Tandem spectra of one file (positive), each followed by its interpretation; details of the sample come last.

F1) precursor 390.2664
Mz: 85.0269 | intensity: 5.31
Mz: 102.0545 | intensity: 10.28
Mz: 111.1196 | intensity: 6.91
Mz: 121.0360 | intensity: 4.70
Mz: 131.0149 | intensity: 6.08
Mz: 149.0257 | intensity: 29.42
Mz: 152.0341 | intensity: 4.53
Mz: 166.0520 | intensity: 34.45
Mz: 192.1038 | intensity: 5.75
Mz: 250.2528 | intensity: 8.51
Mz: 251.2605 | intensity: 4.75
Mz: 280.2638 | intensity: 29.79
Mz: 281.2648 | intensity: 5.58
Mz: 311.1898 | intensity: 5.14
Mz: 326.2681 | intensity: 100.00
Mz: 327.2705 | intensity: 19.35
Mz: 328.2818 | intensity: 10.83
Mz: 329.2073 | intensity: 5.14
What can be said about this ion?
C20H40NO4S+; most likely C20H39NO4S as [M+H]+. No structure assigned. Likely class: Carboxylic acids and derivatives. Estimated probability 0.94. Retention time: 6.6 min.
Fragment ions: 328.2818: C19H38NO3+ (CH2OS lost); 326.2681: C19H36NO3+ (CH4OS lost); 280.2638: C18H34NO+ (C2H6O3S lost); 250.2528: C17H32N+ (C3H8O4S lost); 149.0257: C5H9O3S+; 131.0149: C5H7O2S+; 102.0545: C4H8NO2+; 85.0269: C4H5O2+
Chance of each structure for C20H39NO4S [M+H]+: 14% 4-methylsulfinyl-2-(pentadecanoylamino)butanoic acid, CCCCCCCCCCCCCCC(=O)NC(CCS(C)=O)C(=O)O (in silico); 86% not listed

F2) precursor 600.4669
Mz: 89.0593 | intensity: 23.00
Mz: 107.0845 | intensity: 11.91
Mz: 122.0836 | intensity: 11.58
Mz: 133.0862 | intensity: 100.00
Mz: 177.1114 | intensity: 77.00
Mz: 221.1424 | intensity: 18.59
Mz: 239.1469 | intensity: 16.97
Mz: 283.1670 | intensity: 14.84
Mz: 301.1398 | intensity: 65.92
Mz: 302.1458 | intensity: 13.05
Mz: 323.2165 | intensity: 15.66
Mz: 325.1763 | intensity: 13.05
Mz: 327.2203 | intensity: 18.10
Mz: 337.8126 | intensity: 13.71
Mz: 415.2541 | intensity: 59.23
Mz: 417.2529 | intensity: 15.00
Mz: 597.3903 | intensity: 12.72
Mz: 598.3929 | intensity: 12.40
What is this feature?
Composition C30H66NO10+; not identified further. Estimated probability 0.97. Retention time: 7.2 min.
Fragment ions: 415.2541: C18H39O10+ (C12H27N lost); 283.1670: C19H23O2+; 239.1469: C10H23O6+; 177.1114: C8H17O4+; 133.0862: C6H13O3+; 107.0845: C8H11+; 89.0593: C4H9O2+

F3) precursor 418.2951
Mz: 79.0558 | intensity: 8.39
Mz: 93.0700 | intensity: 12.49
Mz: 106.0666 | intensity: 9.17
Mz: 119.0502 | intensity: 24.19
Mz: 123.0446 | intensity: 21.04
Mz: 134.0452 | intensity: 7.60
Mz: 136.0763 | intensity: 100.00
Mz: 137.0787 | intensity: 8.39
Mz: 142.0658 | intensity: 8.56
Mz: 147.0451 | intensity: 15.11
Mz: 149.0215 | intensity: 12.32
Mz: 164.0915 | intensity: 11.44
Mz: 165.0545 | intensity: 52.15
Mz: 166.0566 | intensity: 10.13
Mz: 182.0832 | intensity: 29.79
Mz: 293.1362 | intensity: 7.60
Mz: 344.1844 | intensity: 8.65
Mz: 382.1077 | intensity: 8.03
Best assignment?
C25H40NO4+; most likely C25H39NO4 as [M+H]+. No structure assigned. Estimated probability 0.93. Retention time: 7.2 min.
Fragment ions: 182.0832: C9H12NO3+; 165.0545: C9H9O3+; 164.0915: C6H14NO4+; 147.0451: C9H7O2+; 142.0658: C10H8N+; 136.0763: C8H10NO+; 134.0452: C4H8NO4+; 123.0446: C7H7O2+; 119.0502: C8H7O+; 106.0666: C7H8N+; 93.0700: C7H9+; 79.0558: C6H7+

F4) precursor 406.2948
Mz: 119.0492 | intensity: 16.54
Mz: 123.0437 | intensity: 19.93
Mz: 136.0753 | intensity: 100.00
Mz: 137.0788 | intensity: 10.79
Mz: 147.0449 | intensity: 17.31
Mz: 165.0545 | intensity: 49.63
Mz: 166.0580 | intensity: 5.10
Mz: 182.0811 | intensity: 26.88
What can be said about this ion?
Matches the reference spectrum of Tyr-C15:0. Formula C24H39NO4, ion [M+H]+, structure CCCCCCCCCCCCCCC(=O)NC(Cc1ccc(O)cc1)C(=O)O. Chain, branch and double-bond positions are not determined. Retention time: 7.2 min.
Fragment ions: 182.0811: C9H12NO3+; 165.0545: C9H9O3+; 147.0449: C9H7O2+; 136.0753: C8H10NO+; 123.0437: C7H7O2+; 119.0492: C8H7O+

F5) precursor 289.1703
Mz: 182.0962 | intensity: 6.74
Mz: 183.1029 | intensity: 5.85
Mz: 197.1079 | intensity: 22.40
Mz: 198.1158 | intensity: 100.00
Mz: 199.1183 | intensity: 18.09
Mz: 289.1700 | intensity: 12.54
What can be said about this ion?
Neutral formula C20H20N2 ([M+H]+); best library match DTPD, SMILES Cc1ccccc1Nc1ccc(Nc2ccccc2C)cc1. Retention time: 7.4 min.
Fragment ions: 289.1700: precursor; 197.1079: C13H13N2+ (piece *Nc1ccc(Nc2ccccc2C)cc1); 182.0962: C13H12N+ (piece *c1ccc(Nc2ccccc2C)cc1)

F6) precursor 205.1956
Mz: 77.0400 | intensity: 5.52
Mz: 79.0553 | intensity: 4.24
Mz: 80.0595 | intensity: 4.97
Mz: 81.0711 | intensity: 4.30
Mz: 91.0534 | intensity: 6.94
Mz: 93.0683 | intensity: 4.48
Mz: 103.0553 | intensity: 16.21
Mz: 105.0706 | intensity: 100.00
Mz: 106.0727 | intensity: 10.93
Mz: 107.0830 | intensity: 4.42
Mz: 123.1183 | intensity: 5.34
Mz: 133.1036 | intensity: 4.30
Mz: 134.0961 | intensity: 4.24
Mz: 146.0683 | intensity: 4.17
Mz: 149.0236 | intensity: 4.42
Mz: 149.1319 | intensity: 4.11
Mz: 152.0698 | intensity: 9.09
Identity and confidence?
Composition C15H25+; not identified further. Estimated probability 0.94. Retention time: 7.6 min.
Fragment ions: 149.1319: C11H17+ (C4H8 lost); 123.1183: C9H15+ (C6H10 lost); 105.0706: C8H9+ (C7H16 lost); 93.0683: C7H9+ (C8H16 lost); 91.0534: C7H7+ (C8H18 lost); 81.0711: C6H9+ (C9H16 lost); 79.0553: C6H7+ (C9H18 lost); 77.0400: C6H5+ (C9H20 lost)

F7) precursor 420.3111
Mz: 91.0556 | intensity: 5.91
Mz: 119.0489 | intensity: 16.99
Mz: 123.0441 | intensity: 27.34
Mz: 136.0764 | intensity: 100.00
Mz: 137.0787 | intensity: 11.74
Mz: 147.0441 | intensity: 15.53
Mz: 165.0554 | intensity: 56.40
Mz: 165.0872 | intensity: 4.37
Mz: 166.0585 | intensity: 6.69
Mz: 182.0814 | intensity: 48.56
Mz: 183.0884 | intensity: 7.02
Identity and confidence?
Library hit: Tyr-C16:0; C25H41NO4; [M+H]+; CCCCCCCCCCCCCCCC(=O)NC(Cc1ccc(O)cc1)C(=O)O. Chain, branch and double-bond positions are not determined. Retention time: 7.7 min.
Fragment ions: 182.0814: C9H12NO3+; 165.0554: C9H9O3+; 147.0441: C9H7O2+; 136.0764: C8H10NO+; 123.0441: C7H7O2+; 119.0489: C8H7O+; 91.0556: C7H7+

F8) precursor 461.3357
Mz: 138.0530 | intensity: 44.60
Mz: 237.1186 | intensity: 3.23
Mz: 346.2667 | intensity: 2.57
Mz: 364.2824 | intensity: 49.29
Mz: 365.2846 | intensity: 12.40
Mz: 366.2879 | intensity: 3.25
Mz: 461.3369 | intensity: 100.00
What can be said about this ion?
C25H46N2NaO4+; most likely C25H46N2O4 as [M+Na]+. No structure assigned. Estimated probability 0.96. Retention time: 7.7 min.
Fragment ions: 461.3369: precursor; 237.1186: C10H18N2NaO3+; 138.0530: C5H9NNaO2+
Chance of each structure for C25H46N2O4 [M+Na]+: 5% CCCCCCCCCCCCCCC(=O)NC(C(=O)N1CCCC1C(=O)O)C(C)C (in silico); 95% not listed

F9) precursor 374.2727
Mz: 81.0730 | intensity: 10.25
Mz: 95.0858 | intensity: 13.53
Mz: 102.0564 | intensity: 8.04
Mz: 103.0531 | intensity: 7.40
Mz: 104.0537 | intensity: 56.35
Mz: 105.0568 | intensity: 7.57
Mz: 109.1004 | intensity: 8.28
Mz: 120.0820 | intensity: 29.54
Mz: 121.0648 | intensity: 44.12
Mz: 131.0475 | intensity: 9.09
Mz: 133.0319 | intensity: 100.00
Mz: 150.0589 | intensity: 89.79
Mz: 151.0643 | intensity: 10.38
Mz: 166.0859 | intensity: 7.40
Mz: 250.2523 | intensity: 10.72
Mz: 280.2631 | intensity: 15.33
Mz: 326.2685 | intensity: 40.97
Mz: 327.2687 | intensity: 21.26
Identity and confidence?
C20H40NO3S+; most likely C20H39NO3S as [M+H]+. No structure assigned. Estimated probability 0.95. Retention time: 7.8 min.
Fragment ions: 326.2685: C19H36NO3+ (CH4S lost); 280.2631: C18H34NO+ (C2H6O2S lost); 250.2523: C17H32N+ (C3H8O3S lost); 166.0859: C9H12NO2+; 150.0589: C5H12NO2S+; 133.0319: C5H9O2S+; 131.0475: C9H7O+; 121.0648: C8H9O+; 120.0820: C8H10N+; 109.1004: C8H13+; 104.0537: C4H10NS+; 103.0531: C8H7+; 102.0564: C4H8NO2+; 95.0858: C7H11+

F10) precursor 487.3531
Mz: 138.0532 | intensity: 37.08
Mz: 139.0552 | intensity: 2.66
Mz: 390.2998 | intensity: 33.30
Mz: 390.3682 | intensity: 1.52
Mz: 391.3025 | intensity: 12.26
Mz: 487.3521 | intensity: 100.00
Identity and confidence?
C27H48N2NaO4+; most likely C27H48N2O4 as [M+Na]+. No structure assigned. Estimated probability 0.92. Retention time: 7.9 min.

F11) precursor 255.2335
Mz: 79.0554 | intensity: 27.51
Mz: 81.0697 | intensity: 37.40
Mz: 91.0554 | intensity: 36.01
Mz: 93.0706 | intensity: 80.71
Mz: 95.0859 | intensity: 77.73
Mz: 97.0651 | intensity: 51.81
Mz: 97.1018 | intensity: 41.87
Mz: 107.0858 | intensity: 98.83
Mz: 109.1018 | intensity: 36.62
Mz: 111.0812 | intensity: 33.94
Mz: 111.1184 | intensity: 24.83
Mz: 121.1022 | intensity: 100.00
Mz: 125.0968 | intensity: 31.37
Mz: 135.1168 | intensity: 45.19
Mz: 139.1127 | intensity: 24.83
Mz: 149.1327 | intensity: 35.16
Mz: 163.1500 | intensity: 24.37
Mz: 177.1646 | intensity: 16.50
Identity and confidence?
Composition C16H31O2+; not identified further. Estimated probability 1.00. Retention time: 8.0 min.
Fragment ions: 177.1646: C13H21+ (C3H10O2 lost); 139.1127: C9H15O+ (C7H16O lost); 135.1168: C10H15+ (C6H16O2 lost); 125.0968: C8H13O+ (C8H18O lost); 121.1022: C9H13+ (C7H18O2 lost); 111.1184: C8H15+ (C8H16O2 lost); 111.0812: C7H11O+ (C9H20O lost); 109.1018: C8H13+ (C8H18O2 lost); 107.0858: C8H11+ (C8H20O2 lost); 97.1018: C7H13+ (C9H18O2 lost); 97.0651: C6H9O+ (C10H22O lost); 95.0859: C7H11+ (C9H20O2 lost); 93.0706: C7H9+ (C9H22O2 lost); 91.0554: C7H7+ (C9H24O2 lost); 81.0697: C6H9+ (C10H22O2 lost); 79.0554: C6H7+ (C10H24O2 lost)

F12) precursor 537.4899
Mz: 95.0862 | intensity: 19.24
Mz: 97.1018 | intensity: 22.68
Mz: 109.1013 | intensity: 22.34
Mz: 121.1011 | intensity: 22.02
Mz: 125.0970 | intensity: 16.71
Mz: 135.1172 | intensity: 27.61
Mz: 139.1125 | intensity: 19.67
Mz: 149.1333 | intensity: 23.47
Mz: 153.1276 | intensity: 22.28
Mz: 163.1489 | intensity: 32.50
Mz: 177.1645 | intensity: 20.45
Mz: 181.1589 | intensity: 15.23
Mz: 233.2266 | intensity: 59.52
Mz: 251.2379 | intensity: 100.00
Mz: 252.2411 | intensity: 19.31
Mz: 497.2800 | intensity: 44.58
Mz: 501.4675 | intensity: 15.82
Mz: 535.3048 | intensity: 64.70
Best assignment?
Composition C34H65O4+; not identified further. Estimated probability 1.00. Retention time: 8.3 min.
Fragment ions: 501.4675: C34H61O2+ (2 H2O lost); 251.2379: C17H31O+; 233.2266: C17H29+; 181.1589: C12H21O+; 177.1645: C13H21+; 163.1489: C12H19+; 153.1276: C10H17O+; 149.1333: C11H17+; 139.1125: C9H15O+; 135.1172: C10H15+; 125.0970: C8H13O+; 121.1011: C9H13+; 109.1013: C8H13+; 97.1018: C7H13+; 95.0862: C7H11+

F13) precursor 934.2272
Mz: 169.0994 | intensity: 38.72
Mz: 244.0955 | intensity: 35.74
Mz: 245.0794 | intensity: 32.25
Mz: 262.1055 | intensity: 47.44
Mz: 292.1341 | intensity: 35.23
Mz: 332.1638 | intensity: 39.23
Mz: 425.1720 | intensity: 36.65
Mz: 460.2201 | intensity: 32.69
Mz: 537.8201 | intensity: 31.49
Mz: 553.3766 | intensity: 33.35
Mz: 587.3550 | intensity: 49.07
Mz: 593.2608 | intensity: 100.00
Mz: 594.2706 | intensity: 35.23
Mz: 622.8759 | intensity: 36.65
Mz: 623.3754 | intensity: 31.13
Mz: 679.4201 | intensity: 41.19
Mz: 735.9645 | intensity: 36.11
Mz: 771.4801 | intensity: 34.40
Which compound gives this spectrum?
Unknown. Retention time: 8.4 min.

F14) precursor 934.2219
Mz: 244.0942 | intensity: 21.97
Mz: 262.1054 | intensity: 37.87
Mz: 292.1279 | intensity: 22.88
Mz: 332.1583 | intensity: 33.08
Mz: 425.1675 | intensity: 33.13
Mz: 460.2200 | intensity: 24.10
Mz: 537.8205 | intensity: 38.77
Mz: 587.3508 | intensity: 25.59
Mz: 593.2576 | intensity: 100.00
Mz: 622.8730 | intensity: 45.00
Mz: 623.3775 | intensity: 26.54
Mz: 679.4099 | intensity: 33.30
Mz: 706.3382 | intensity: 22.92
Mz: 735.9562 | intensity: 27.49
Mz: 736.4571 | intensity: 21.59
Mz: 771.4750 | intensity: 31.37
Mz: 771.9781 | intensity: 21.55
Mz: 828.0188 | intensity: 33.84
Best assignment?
Unknown. Retention time: 9.2 min.

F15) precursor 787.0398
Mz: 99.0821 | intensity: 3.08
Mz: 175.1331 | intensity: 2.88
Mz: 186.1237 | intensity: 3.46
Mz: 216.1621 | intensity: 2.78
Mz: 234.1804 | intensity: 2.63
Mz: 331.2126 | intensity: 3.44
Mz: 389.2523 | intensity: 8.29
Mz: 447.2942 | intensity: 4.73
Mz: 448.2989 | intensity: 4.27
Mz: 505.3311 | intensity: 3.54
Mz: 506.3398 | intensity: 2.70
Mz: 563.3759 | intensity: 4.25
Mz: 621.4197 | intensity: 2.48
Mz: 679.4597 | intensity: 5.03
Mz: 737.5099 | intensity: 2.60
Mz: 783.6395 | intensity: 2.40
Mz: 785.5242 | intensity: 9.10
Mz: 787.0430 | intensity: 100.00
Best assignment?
No confident match or formula. Retention time: 9.7 min.

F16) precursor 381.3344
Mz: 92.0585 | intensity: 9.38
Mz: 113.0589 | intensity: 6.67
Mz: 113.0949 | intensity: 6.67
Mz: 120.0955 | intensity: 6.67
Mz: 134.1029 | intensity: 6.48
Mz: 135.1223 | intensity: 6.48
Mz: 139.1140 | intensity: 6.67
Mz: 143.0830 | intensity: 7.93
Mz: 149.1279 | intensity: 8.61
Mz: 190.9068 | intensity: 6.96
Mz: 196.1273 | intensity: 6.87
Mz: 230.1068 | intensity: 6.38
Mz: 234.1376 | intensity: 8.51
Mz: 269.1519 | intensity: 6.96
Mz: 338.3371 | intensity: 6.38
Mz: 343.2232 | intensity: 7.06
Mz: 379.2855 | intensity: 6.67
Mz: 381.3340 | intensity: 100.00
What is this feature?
Unassigned. Retention time: 9.8 min.

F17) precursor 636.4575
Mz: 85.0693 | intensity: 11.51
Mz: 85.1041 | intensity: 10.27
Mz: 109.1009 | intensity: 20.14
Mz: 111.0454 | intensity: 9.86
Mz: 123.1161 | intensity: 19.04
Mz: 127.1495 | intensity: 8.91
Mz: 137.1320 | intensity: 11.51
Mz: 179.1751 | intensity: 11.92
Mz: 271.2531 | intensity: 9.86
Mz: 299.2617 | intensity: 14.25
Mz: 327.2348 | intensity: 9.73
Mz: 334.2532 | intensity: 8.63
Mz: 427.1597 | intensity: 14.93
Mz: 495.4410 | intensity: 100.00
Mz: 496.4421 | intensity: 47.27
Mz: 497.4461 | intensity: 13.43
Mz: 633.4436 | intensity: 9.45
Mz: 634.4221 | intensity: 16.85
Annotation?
Fragments are those of a phosphatidylethanolamine. Mass fits PE 28:0, C33H66NO8P, as [M+H]+. Retention time: 10.0 min.
Fragment ions: 495.4410: C31H59O4+ (C2H8NO4P lost); 327.2348: C22H31O2+; 137.1320: C10H17+; 127.1495: C9H19+; 123.1161: C9H15+; 111.0454: C6H7O2+; 109.1009: C8H13+

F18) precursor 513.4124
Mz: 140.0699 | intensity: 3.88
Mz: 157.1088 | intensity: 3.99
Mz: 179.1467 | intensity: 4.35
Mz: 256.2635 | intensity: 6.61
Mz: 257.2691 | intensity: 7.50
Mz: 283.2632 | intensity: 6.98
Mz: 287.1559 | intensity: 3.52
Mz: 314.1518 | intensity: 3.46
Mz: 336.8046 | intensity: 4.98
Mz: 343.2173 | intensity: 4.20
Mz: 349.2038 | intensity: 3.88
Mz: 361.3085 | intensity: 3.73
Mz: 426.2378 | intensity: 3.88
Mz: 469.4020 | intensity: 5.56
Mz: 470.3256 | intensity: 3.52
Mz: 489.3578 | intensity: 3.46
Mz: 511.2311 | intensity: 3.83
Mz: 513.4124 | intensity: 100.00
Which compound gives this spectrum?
No confident match or formula. Retention time: 10.2 min.

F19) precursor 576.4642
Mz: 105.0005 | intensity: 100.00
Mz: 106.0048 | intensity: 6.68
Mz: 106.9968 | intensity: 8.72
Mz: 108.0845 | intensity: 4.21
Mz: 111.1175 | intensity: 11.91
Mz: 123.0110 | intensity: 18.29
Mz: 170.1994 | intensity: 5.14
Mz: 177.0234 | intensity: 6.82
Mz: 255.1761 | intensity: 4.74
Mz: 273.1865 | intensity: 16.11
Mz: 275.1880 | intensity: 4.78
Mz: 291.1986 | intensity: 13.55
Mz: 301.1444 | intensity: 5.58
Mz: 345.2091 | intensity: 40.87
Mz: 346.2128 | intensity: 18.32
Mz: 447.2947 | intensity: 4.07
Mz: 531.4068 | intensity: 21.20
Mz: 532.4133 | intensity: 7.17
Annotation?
C32H66NO5S+; most likely C32H62O5S as [M+NH4]+. No structure assigned. Estimated probability 0.95. Retention time: 10.3 min.
Fragment ions: 531.4068: C30H59O5S+ (C2H7N lost); 177.0234: C6H9O4S+; 123.0110: C3H7O3S+; 111.1175: C8H15+; 105.0005: C3H5O2S+

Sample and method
Source given for the study: environmental samples
Mass spectrometer: maXis
Preparation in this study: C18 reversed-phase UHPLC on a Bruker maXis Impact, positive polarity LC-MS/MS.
Setting: cave
Material: bacterial isolate
Project: Cave Bacteria Metabolic Profiling
Tags: Cave Bacteria
Repository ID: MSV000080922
